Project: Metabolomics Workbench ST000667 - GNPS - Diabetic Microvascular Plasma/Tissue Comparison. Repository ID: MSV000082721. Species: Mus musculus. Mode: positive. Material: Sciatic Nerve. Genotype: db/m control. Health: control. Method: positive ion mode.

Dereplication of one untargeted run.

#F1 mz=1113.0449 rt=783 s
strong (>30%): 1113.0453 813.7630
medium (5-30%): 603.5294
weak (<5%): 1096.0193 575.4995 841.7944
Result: Ion formula C72H138NO6+; adduct and structure open. Estimated probability 0.99.

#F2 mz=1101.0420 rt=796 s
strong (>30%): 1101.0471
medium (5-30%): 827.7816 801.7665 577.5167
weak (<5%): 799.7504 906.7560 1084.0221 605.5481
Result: Ion formula probably C71H138NO6+.

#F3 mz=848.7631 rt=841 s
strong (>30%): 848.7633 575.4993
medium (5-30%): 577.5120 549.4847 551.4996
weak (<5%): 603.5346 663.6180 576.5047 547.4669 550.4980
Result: The ion is best explained as C53H102NO6+.

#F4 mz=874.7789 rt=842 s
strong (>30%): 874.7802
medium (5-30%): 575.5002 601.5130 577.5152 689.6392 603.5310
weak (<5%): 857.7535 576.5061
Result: Ion formula C55H104NO6+; adduct and structure open. Estimated probability 0.99.

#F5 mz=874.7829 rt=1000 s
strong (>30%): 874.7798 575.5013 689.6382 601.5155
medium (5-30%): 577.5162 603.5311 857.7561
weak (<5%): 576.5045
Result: Ion formula C55H104NO6+; adduct and structure open. Likely class: Glycerolipids. Estimated probability 0.99.
